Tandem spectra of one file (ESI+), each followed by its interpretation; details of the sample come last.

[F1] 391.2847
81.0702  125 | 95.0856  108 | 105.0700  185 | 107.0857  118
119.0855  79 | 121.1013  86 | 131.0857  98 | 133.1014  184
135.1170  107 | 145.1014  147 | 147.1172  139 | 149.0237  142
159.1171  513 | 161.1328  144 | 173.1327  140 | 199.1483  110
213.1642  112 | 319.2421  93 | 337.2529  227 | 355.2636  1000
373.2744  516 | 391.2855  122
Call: C24H39O4+; most likely C24H38O4 as [M+H]+. No structure assigned. (p = 0.81). Retention 402 s.
Fragment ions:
81.0702 = C6H9+
95.0856 = C7H11+
105.0700 = C8H9+
107.0857 = C8H11+
119.0855 = C9H11+
121.1013 = C9H13+
131.0857 = C10H11+
133.1014 = C10H13+
135.1170 = C10H15+
145.1014 = C11H13+
147.1172 = C11H15+
149.0237 = C8H5O3+
159.1171 = C12H15+
161.1328 = C12H17+
173.1327 = C13H17+
199.1483 = C15H19+
213.1642 = C16H21+
319.2421 = C24H31+ (loss of H8O4)
337.2529 = C24H33O+ (loss of 3 H2O)
355.2636 = C24H35O2+ (loss of 2 H2O)
373.2744 = C24H37O3+ (loss of H2O)
391.2855 = C24H39O4+ precursor
Possible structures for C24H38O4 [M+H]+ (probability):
CC(CCC(=O)O)C1CCC2C3CC(=O)C4CC(O)CCC4(C)C3CCC12C 9%
3beta,7beta-Dihydroxychol-5-en-24-oic Acid, CC(CCC(=O)O)C1CCC2C3C(O)C=C4CC(O)CCC4(C)C3CCC12C 5%
none of these 86%

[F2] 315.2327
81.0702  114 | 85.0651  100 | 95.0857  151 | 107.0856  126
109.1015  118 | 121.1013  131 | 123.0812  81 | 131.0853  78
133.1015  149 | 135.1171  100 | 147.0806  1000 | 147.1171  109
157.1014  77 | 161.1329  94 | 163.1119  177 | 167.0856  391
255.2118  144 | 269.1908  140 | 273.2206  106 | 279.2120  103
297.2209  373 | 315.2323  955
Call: The ion is C21H31O2+. Likely class: Steroids and steroid derivatives. (p = 1.00). Retention 409 s.
Fragment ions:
81.0702 = C6H9+
85.0651 = C5H9O+
95.0857 = C7H11+
107.0856 = C8H11+
109.1015 = C8H13+
121.1013 = C9H13+
123.0812 = C8H11O+
131.0853 = C10H11+
133.1015 = C10H13+
135.1171 = C10H15+
147.0806 = C10H11O+
147.1171 = C11H15+
157.1014 = C12H13+
161.1329 = C12H17+
163.1119 = C11H15O+
167.0856 = C13H11+
255.2118 = C19H27+ (loss of C2H4O2)
269.1908 = C19H25O+ (loss of C2H6O)
279.2120 = C21H27+ (loss of 2 H2O)
297.2209 = C21H29O+ (loss of H2O)
315.2323 = C21H31O2+ precursor

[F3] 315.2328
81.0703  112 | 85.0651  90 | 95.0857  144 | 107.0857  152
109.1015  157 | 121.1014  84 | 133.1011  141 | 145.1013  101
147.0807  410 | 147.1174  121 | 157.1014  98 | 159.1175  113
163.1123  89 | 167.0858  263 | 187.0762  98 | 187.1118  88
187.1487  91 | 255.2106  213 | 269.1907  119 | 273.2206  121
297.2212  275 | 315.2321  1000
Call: The ion is C21H31O2+. (p = 1.00). Retention 398 s.
Fragment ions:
81.0703 = C6H9+
85.0651 = C5H9O+
95.0857 = C7H11+
107.0857 = C8H11+
109.1015 = C8H13+
121.1014 = C9H13+
133.1011 = C10H13+
145.1013 = C11H13+
147.0807 = C10H11O+
147.1174 = C11H15+
157.1014 = C12H13+
159.1175 = C12H15+
163.1123 = C11H15O+
167.0858 = C13H11+
187.0762 = C12H11O2+
187.1118 = C13H15O+
187.1487 = C14H19+
255.2106 = C19H27+ (loss of C2H4O2)
269.1907 = C19H25O+ (loss of C2H6O)
297.2212 = C21H29O+ (loss of H2O)
315.2321 = C21H31O2+ precursor

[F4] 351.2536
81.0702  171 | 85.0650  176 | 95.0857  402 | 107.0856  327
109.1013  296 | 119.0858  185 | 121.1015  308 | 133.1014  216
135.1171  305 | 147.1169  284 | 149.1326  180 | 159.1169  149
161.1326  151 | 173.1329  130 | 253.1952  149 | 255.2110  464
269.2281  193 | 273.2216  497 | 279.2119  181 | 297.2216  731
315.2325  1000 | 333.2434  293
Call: Level 3: related to the [M+H-H2O]+ ion of aphidicolin, CC1(CO)C(O)CCC2(C)C1CCC1CC3CC12CCC3(O)CO, with +CH2O (+30.0106 Da). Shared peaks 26, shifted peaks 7. Ion formula C21H35O4+. The link is tentative. Retention 401 s.
Fragment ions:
81.0702 = C6H9+
95.0857 = C7H11+
107.0856 = C8H11+
109.1013 = C8H13+
119.0858 = C9H11+
121.1015 = C9H13+
133.1014 = C10H13+
135.1171 = C10H15+
147.1169 = C11H15+
149.1326 = C11H17+
159.1169 = C12H15+
161.1326 = C12H17+
173.1329 = C13H17+
255.2110 = C19H27+ (loss of C2H8O4)
273.2216 = C19H29O+ (loss of C2H6O3)
297.2216 = C21H29O+ (loss of 3 H2O)
315.2325 = C21H31O2+ (loss of 2 H2O)
333.2434 = C21H33O3+ (loss of H2O)

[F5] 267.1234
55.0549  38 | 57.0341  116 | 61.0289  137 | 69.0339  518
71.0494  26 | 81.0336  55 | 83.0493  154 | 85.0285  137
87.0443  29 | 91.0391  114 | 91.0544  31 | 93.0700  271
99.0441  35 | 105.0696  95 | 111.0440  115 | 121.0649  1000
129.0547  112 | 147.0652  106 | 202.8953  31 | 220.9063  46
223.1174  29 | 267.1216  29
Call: The ion is C14H19O5+. (p = 1.00). Retention 406 s.
Fragment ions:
57.0341 = C3H5O+
61.0289 = C2H5O2+
69.0339 = C4H5O+
81.0336 = C5H5O+
83.0493 = C5H7O+
85.0285 = C4H5O2+
91.0391 = C3H7O3+
93.0700 = C7H9+
105.0696 = C8H9+
111.0440 = C6H7O2+
121.0649 = C8H9O+
129.0547 = C6H9O3+
147.0652 = C6H11O4+
267.1216 = C14H19O5+ precursor
Possible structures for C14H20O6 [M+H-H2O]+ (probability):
Cc1ccc(C2OC(CO)C(O)C(C(O)CO)O2)cc1 6%
Cc1ccc(C2OCC(O)C(C(O)C(O)CO)O2)cc1 6%
none of these 88%

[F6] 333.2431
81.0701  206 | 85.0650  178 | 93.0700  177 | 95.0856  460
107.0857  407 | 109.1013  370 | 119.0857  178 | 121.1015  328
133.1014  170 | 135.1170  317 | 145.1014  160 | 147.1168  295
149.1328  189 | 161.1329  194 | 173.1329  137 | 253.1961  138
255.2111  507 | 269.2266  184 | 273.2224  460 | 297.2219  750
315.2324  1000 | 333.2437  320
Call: The ion is C21H33O3+. (p = 1.00). Retention 398 s.
Fragment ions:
81.0701 = C6H9+
85.0650 = C5H9O+
93.0700 = C7H9+
95.0856 = C7H11+
107.0857 = C8H11+
109.1013 = C8H13+
119.0857 = C9H11+
121.1015 = C9H13+
133.1014 = C10H13+
135.1170 = C10H15+
145.1014 = C11H13+
147.1168 = C11H15+
149.1328 = C11H17+
161.1329 = C12H17+
173.1329 = C13H17+
253.1961 = C19H25+ (loss of C2H8O3)
255.2111 = C19H27+ (loss of C2H6O3)
269.2266 = C20H29+ (loss of CH2O2 + H2O)
273.2224 = C19H29O+ (loss of C2H4O2)
297.2219 = C21H29O+ (loss of 2 H2O)
315.2324 = C21H31O2+ (loss of H2O)
333.2437 = C21H33O3+ precursor

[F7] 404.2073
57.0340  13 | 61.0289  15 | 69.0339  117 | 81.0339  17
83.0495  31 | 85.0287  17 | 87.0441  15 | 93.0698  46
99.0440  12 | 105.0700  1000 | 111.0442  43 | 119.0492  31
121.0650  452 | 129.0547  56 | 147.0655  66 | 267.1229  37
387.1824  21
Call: C22H30NO6+; most likely C22H26O6 as [M+NH4]+. No structure assigned. (p = 0.98). Retention 402 s.
Fragment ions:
69.0339 = C4H5O+
93.0698 = C7H9+
105.0700 = C8H9+
111.0442 = C6H7O2+
121.0650 = C8H9O+
129.0547 = C6H9O3+
147.0655 = C6H11O4+
Possible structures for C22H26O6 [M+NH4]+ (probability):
Cc1ccc(C2OC3COC(c4ccc(C)cc4)OC3C(C(O)CO)O2)cc1 47%
Cc1ccc(C2OCC(C(O)C(O)C3COC(c4ccc(C)cc4)O3)O2)cc1 9%
Cc1ccccc1C1OC2COC(c3ccccc3C)OC2C(C(O)CO)O1 4%
Cc1ccc(C2OCC(C3OC(c4ccc(C)cc4)OC3C(O)CO)O2)cc1 3%
none of these 37%

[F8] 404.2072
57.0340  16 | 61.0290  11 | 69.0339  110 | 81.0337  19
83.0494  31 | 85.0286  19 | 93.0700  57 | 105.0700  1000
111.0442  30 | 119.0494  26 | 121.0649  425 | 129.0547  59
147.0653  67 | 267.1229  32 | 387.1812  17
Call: C22H30NO6+; most likely C22H26O6 as [M+NH4]+. No structure assigned. (p = 0.98). Retention 408 s.
Fragment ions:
69.0339 = C4H5O+
93.0700 = C7H9+
105.0700 = C8H9+
121.0649 = C8H9O+
129.0547 = C6H9O3+
147.0653 = C6H11O4+
Possible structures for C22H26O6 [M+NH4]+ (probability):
Cc1ccc(C2OC3COC(c4ccc(C)cc4)OC3C(C(O)CO)O2)cc1 47%
Cc1ccc(C2OCC(C(O)C(O)C3COC(c4ccc(C)cc4)O3)O2)cc1 9%
Cc1ccccc1C1OC2COC(c3ccccc3C)OC2C(C(O)CO)O1 4%
Cc1ccc(C2OCC(C3OC(c4ccc(C)cc4)OC3C(O)CO)O2)cc1 3%
none of these 37%

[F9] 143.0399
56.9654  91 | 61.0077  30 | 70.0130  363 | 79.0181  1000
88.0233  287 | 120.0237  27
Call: Unknown. Retention 401 s.

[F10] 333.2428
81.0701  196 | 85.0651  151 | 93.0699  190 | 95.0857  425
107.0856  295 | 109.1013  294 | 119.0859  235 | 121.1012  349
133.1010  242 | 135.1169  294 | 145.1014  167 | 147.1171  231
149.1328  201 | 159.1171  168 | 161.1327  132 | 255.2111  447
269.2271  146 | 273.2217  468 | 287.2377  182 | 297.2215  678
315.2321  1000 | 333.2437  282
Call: The ion is C21H33O3+. (p = 1.00) Possibly an in-source product of F4. Retention 404 s.
Fragment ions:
81.0701 = C6H9+
85.0651 = C5H9O+
93.0699 = C7H9+
95.0857 = C7H11+
107.0856 = C8H11+
109.1013 = C8H13+
119.0859 = C9H11+
121.1012 = C9H13+
133.1010 = C10H13+
135.1169 = C10H15+
145.1014 = C11H13+
147.1171 = C11H15+
149.1328 = C11H17+
159.1171 = C12H15+
161.1327 = C12H17+
255.2111 = C19H27+ (loss of C2H6O3)
269.2271 = C20H29+ (loss of CH2O2 + H2O)
273.2217 = C19H29O+ (loss of C2H4O2)
287.2377 = C20H31O+ (loss of CH2O2)
297.2215 = C21H29O+ (loss of 2 H2O)
315.2321 = C21H31O2+ (loss of H2O)
333.2437 = C21H33O3+ precursor

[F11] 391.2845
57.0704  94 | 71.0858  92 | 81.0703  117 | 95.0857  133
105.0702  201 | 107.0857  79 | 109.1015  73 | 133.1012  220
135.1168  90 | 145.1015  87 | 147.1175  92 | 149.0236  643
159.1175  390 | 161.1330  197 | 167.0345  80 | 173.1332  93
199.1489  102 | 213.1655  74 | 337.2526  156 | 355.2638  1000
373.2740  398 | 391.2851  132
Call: The ion is C24H39O4+. (p = 1.00). Retention 407 s.
Fragment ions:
57.0704 = C4H9+
71.0858 = C5H11+
81.0703 = C6H9+
95.0857 = C7H11+
105.0702 = C8H9+
107.0857 = C8H11+
109.1015 = C8H13+
133.1012 = C10H13+
135.1168 = C10H15+
145.1015 = C11H13+
147.1175 = C11H15+
149.0236 = C8H5O3+
159.1175 = C12H15+
161.1330 = C12H17+
167.0345 = C8H7O4+
173.1332 = C13H17+
199.1489 = C15H19+
337.2526 = C24H33O+ (loss of 3 H2O)
355.2638 = C24H35O2+ (loss of 2 H2O)
373.2740 = C24H37O3+ (loss of H2O)
391.2851 = C24H39O4+ precursor

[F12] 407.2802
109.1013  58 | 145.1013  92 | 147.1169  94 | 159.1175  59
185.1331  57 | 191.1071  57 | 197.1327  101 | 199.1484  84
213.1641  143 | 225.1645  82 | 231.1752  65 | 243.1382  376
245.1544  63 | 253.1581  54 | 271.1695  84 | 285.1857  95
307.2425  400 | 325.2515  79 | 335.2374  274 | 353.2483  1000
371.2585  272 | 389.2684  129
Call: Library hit: 3-alpha-7-beta-12-keto; C24H38O5; [M+H]+; CC(CCC(=O)O)C1CCC2C3C(O)CC4CC(O)CCC4(C)C3CC(=O)C12C. Isomers are not excluded. Retention 399 s.
Fragment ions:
109.1013 = C8H13+
145.1013 = C11H13+
147.1169 = C11H15+
159.1175 = C12H15+
185.1331 = C14H17+
191.1071 = C12H15O2+
197.1327 = C15H17+
199.1484 = C15H19+
213.1641 = C16H21+
231.1752 = C16H23O+
245.1544 = C16H21O2+
307.2425 = C23H31+
335.2374 = C24H31O+ (loss of H8O4)
353.2483 = C24H33O2+ (loss of 3 H2O)
371.2585 = C24H35O3+ (loss of 2 H2O)
389.2684 = C24H37O4+ (loss of H2O)

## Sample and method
Organism: Mus musculus
Instrument: Q Exactive
Study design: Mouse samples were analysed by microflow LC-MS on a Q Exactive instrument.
Preparation in this study: Microflow LC on a Q Exactive.
Method: microflow LC, Q Exactive
Data set: 07192021 samples QE data
